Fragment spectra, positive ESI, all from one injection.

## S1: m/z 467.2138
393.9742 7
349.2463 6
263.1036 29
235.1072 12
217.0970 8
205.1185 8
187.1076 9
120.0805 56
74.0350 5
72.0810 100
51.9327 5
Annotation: C21H31N4O8+; most likely C21H30N4O8 as [M+H]+. No structure assigned. Likely class: Polypeptides. Observed at 2.2 min.
Possible structures for C21H30N4O8 [M+H]+ (probability): 15% CC(C)C(NC(=O)C(CC(=O)O)NC(=O)C(N)Cc1ccccc1)C(=O)NC(CO)C(=O)O (in silico); 5% CC(C)C(NC(=O)C(Cc1ccccc1)NC(=O)C(N)CC(=O)O)C(=O)NC(CO)C(=O)O (in silico); 80% not listed
Peaks: m/z 72.0810 C4H10N+; m/z 120.0805 C8H10N+; m/z 187.1076 C8H15N2O3+; m/z 205.1185 C8H17N2O4+; m/z 217.0970 C12H13N2O2+; m/z 235.1072 C12H15N2O3+; m/z 263.1036 C13H15N2O4+

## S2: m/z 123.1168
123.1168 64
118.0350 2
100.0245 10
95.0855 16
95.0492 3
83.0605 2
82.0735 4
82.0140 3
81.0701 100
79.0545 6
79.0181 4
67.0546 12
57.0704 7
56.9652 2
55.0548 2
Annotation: The ion is C9H15+. Observed at 3.9 min.
Peaks: m/z 57.0704 C4H9+ (C5H6 lost); m/z 67.0546 C5H7+ (C4H8 lost); m/z 79.0545 C6H7+ (C3H8 lost); m/z 81.0701 C6H9+ (C3H6 lost); m/z 95.0855 C7H11+ (C2H4 lost); m/z 123.1168 precursor

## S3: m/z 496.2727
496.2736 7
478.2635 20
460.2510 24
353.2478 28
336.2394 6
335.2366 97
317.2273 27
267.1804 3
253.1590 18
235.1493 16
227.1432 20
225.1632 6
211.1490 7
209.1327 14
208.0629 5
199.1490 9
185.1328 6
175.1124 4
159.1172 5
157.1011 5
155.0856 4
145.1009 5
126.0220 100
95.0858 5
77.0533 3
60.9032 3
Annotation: The ion is C26H42NO6S+. Likely class: Steroids and steroid derivatives. Observed at 3.9 min.
Peaks: m/z 95.0858 C7H11+; m/z 126.0220 C2H8NO3S+; m/z 145.1009 C11H13+; m/z 157.1011 C12H13+; m/z 159.1172 C12H15+; m/z 175.1124 C12H15O+; m/z 185.1328 C14H17+; m/z 199.1490 C15H19+; m/z 209.1327 C16H17+; m/z 211.1490 C16H19+; m/z 225.1632 C17H21+; m/z 227.1432 C16H19O+; m/z 235.1493 C18H19+; m/z 253.1590 C18H21O+; m/z 317.2273 C24H29+; m/z 335.2366 C24H31O+; m/z 353.2478 C24H33O2+; m/z 460.2510 C26H38NO4S+ (2 H2O lost); m/z 478.2635 C26H40NO5S+ (H2O lost); m/z 496.2736 precursor

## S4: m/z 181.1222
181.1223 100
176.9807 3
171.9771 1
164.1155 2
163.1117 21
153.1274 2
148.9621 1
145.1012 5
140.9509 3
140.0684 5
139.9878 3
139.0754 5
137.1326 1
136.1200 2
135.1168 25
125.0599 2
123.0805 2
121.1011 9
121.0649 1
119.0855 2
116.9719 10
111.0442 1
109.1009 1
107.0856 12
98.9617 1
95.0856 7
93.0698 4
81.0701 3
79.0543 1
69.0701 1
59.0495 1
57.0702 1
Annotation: The ion is C11H17O2+. Likely class: Benzofurans. Possibly formed in the source. Observed at 4.4 min.
Peaks: m/z 79.0543 C6H7+; m/z 81.0701 C6H9+; m/z 93.0698 C7H9+ (C4H8O2 lost); m/z 95.0856 C7H11+ (C4H6O2 lost); m/z 107.0856 C8H11+ (C3H6O2 lost); m/z 119.0855 C9H11+ (C2H6O2 lost); m/z 121.1011 C9H13+ (C2H4O2 lost); m/z 123.0805 C8H11O+ (C3H6O lost); m/z 125.0599 C7H9O2+ (C4H8 lost); m/z 135.1168 C10H15+ (CH2O2 lost); m/z 139.0754 C8H11O2+ (C3H6 lost); m/z 145.1012 C11H13+ (2 H2O lost); m/z 153.1274 C10H17O+ (CO lost); m/z 163.1117 C11H15O+ (H2O lost); m/z 181.1223 precursor

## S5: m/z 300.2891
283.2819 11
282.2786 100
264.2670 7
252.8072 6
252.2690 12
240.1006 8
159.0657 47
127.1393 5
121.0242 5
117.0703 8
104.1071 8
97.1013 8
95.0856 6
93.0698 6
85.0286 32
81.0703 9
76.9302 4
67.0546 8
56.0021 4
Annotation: C18H38NO2+; most likely C18H37NO2 as [M+H]+. No structure assigned. Observed at 5.9 min.
Peaks: m/z 67.0546 C5H7+; m/z 81.0703 C6H9+; m/z 85.0286 C4H5O2+; m/z 93.0698 C7H9+; m/z 95.0856 C7H11+; m/z 97.1013 C7H13+; m/z 104.1071 C5H14NO+; m/z 252.2690 C17H34N+ (CH4O2 lost); m/z 282.2786 C18H36NO+ (H2O lost)

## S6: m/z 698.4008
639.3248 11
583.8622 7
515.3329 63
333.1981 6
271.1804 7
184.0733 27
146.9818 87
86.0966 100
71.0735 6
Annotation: C34H62NNaO10P+; most likely C34H62NO10P as [M+Na]+. No structure assigned. Likely class: Glycerophospholipids. Observed at 6.6 min.
Peaks: m/z 86.0966 C5H12N+; m/z 146.9818 C2H5NaO4P+

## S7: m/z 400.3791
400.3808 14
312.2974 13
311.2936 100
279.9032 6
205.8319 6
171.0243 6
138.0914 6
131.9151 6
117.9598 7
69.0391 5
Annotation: The ion is C24H50NO3+. Observed at 7.6 min.
Possible structures for C24H50NO3 [M]+ (probability): 40% 2-hydroxyethyl-dimethyl-(2-octadecanoyloxyethyl)azanium, CCCCCCCCCCCCCCCCCC(=O)OCC[N+](C)(C)CCO; 60% not listed
Peaks: m/z 138.0914 C8H12NO+; m/z 311.2936 C20H39O2+ (C4H11NO lost); m/z 400.3808 precursor

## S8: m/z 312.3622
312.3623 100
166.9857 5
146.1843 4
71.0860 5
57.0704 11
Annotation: The ion is C21H46N+. Likely class: Organonitrogen compounds. Observed at 8.5 min.
Peaks: m/z 57.0704 C4H9+; m/z 71.0860 C5H11+; m/z 312.3623 precursor

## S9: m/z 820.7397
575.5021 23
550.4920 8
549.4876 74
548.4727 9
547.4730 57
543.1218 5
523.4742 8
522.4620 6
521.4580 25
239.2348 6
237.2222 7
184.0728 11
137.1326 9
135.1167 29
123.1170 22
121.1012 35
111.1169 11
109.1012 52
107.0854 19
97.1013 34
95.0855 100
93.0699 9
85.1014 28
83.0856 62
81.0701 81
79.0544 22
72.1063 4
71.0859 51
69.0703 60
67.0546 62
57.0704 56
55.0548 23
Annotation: triacylglycerol; TG 48:2; C51H94O6; [M+NH4]+. Observed at 9.2 min.
Peaks: m/z 55.0548 C4H7+; m/z 57.0704 C4H9+; m/z 67.0546 C5H7+; m/z 69.0703 C5H9+; m/z 71.0859 C5H11+; m/z 79.0544 C6H7+; m/z 81.0701 C6H9+; m/z 83.0856 C6H11+; m/z 85.1014 C6H13+; m/z 93.0699 C7H9+; m/z 95.0855 C7H11+; m/z 97.1013 C7H13+; m/z 107.0854 C8H11+; m/z 109.1012 C8H13+; m/z 111.1169 C8H15+; m/z 121.1012 C9H13+; m/z 123.1170 C9H15+; m/z 135.1167 C10H15+; m/z 137.1326 C10H17+; m/z 237.2222 C16H29O+; m/z 521.4580 C33H61O4+; m/z 523.4742 C33H63O4+; m/z 547.4730 C35H63O4+; m/z 549.4876 C35H65O4+; m/z 575.5021 C37H67O4+

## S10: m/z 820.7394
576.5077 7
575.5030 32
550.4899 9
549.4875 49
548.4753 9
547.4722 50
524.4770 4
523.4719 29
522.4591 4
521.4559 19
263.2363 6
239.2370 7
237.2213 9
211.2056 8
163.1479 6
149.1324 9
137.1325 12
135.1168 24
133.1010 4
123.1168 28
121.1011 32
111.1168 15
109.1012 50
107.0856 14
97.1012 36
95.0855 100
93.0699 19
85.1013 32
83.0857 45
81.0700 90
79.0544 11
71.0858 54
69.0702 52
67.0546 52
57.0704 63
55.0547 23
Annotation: triacylglycerol; TG 48:2; C51H94O6; [M+NH4]+. Observed at 9.7 min.
Peaks: m/z 55.0547 C4H7+; m/z 57.0704 C4H9+; m/z 67.0546 C5H7+; m/z 69.0702 C5H9+; m/z 71.0858 C5H11+; m/z 79.0544 C6H7+; m/z 81.0700 C6H9+; m/z 83.0857 C6H11+; m/z 85.1013 C6H13+; m/z 93.0699 C7H9+; m/z 95.0855 C7H11+; m/z 97.1012 C7H13+; m/z 107.0856 C8H11+; m/z 109.1012 C8H13+; m/z 111.1168 C8H15+; m/z 121.1011 C9H13+; m/z 123.1168 C9H15+; m/z 133.1010 C10H13+; m/z 135.1168 C10H15+; m/z 137.1325 C10H17+; m/z 149.1324 C11H17+; m/z 163.1479 C12H19+; m/z 211.2056 C14H27O+; m/z 237.2213 C16H29O+; m/z 239.2370 C16H31O+; m/z 263.2363 C18H31O+; m/z 521.4559 C33H61O4+; m/z 523.4719 C33H63O4+; m/z 547.4722 C35H63O4+; m/z 549.4875 C35H65O4+; m/z 575.5030 C37H67O4+

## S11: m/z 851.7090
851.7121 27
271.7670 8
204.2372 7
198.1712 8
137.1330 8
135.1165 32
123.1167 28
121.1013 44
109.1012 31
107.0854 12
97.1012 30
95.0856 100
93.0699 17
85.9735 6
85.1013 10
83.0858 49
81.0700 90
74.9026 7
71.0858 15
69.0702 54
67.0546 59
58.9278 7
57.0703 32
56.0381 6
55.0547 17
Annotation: C53H96NaO6+; most likely C53H96O6 as [M+Na]+. No structure assigned. Likely class: Glycerolipids. Observed at 9.8 min.
Peaks: m/z 55.0547 C4H7+; m/z 57.0703 C4H9+; m/z 67.0546 C5H7+; m/z 69.0702 C5H9+; m/z 71.0858 C5H11+; m/z 81.0700 C6H9+; m/z 83.0858 C6H11+; m/z 85.1013 C6H13+; m/z 93.0699 C7H9+; m/z 95.0856 C7H11+; m/z 97.1012 C7H13+; m/z 107.0854 C8H11+; m/z 109.1012 C8H13+; m/z 121.1013 C9H13+; m/z 123.1167 C9H15+; m/z 135.1165 C10H15+; m/z 137.1330 C10H17+; m/z 851.7121 precursor

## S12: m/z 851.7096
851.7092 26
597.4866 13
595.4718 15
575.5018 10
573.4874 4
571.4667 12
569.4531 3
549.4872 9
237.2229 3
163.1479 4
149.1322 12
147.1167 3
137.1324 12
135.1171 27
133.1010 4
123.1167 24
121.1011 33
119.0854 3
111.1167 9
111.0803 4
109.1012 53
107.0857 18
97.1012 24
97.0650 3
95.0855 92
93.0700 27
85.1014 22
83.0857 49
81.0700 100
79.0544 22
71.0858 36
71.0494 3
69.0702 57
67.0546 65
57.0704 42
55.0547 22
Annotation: C53H96NaO6+; most likely C53H96O6 as [M+Na]+. No structure assigned. Likely class: Glycerolipids. Observed at 10.3 min.
Peaks: m/z 55.0547 C4H7+; m/z 57.0704 C4H9+; m/z 67.0546 C5H7+; m/z 69.0702 C5H9+; m/z 71.0858 C5H11+; m/z 79.0544 C6H7+; m/z 81.0700 C6H9+; m/z 83.0857 C6H11+; m/z 85.1014 C6H13+; m/z 93.0700 C7H9+; m/z 95.0855 C7H11+; m/z 97.1012 C7H13+; m/z 107.0857 C8H11+; m/z 109.1012 C8H13+; m/z 111.1167 C8H15+; m/z 121.1011 C9H13+; m/z 123.1167 C9H15+; m/z 135.1171 C10H15+; m/z 137.1324 C10H17+; m/z 149.1322 C11H17+; m/z 595.4718 C37H64NaO4+; m/z 851.7092 precursor

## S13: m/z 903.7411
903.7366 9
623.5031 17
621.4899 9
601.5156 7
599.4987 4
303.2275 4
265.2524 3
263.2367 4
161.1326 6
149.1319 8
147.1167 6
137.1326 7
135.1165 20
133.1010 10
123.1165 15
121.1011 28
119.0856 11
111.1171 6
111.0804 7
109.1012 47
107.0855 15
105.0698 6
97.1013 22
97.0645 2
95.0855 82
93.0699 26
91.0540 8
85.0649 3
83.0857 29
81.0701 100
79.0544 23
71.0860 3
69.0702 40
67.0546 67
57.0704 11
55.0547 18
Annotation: C57H100NaO6+; most likely C57H100O6 as [M+Na]+. No structure assigned. Likely class: Glycerolipids. Observed at 11.6 min.
Peaks: m/z 55.0547 C4H7+; m/z 57.0704 C4H9+; m/z 67.0546 C5H7+; m/z 69.0702 C5H9+; m/z 79.0544 C6H7+; m/z 81.0701 C6H9+; m/z 83.0857 C6H11+; m/z 91.0540 C7H7+; m/z 93.0699 C7H9+; m/z 95.0855 C7H11+; m/z 97.1013 C7H13+; m/z 105.0698 C8H9+; m/z 107.0855 C8H11+; m/z 109.1012 C8H13+; m/z 111.0804 C7H11O+; m/z 111.1171 C8H15+; m/z 119.0856 C9H11+; m/z 121.1011 C9H13+; m/z 123.1165 C9H15+; m/z 133.1010 C10H13+; m/z 135.1165 C10H15+; m/z 137.1326 C10H17+; m/z 147.1167 C11H15+; m/z 149.1319 C11H17+; m/z 161.1326 C12H17+; m/z 601.5156 C37H70NaO4+; m/z 621.4899 C41H65O4+; m/z 903.7366 precursor

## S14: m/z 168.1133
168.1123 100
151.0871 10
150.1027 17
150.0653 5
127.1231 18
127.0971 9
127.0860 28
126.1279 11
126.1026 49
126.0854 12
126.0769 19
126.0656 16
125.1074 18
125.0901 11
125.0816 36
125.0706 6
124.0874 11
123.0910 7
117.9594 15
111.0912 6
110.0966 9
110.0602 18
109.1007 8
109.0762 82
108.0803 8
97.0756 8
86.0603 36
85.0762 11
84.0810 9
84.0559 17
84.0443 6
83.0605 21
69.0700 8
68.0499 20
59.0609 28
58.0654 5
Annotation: The ion is C8H14N3O+. Observed at 11.8 min.
Peaks: m/z 58.0654 C3H8N+; m/z 59.0609 C2H7N2+; m/z 68.0499 C4H6N+; m/z 69.0700 C5H9+ (C3H5N3O lost); m/z 83.0605 C4H7N2+ (C4H7NO lost); m/z 84.0443 C4H6NO+ (C4H8N2 lost); m/z 84.0559 C3H6N3+ (C5H8O lost); m/z 84.0810 C5H10N+ (C3H4N2O lost); m/z 85.0762 C4H9N2+ (C4H5NO lost); m/z 86.0603 C4H8NO+ (C4H6N2 lost); m/z 97.0756 C5H9N2+ (C3H5NO lost); m/z 108.0803 C7H10N+ (CH4N2O lost); m/z 109.0762 C6H9N2+ (C2H5NO lost); m/z 110.0602 C6H8NO+ (C2H6N2 lost); m/z 110.0966 C7H12N+ (CH2N2O lost); m/z 111.0912 C6H11N2+ (C2H3NO lost); m/z 123.0910 C7H11N2+ (CH3NO lost); m/z 124.0874 C6H10N3+ (C2H4O lost); m/z 125.0706 C6H9N2O+ (C2H5N lost); m/z 125.1074 C7H13N2+ (HNCO lost); m/z 126.0656 C5H8N3O+ (C3H6 lost); m/z 126.1026 C6H12N3+ (C2H2O lost); m/z 127.0860 C6H11N2O+ (C2H3N lost); m/z 150.1027 C8H12N3+ (H2O lost); m/z 151.0871 C8H11N2O+ (NH3 lost); m/z 168.1123 precursor

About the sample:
Species: Mus musculus
Acquired on: Q Exactive
Study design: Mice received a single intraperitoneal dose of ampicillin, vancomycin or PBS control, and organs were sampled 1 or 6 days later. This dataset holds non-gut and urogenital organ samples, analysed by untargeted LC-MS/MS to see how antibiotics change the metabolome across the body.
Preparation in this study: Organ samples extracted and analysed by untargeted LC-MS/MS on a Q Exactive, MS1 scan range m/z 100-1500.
Sample: sex: female
Study: ABX 3D Mouse Plates 22-28
Repository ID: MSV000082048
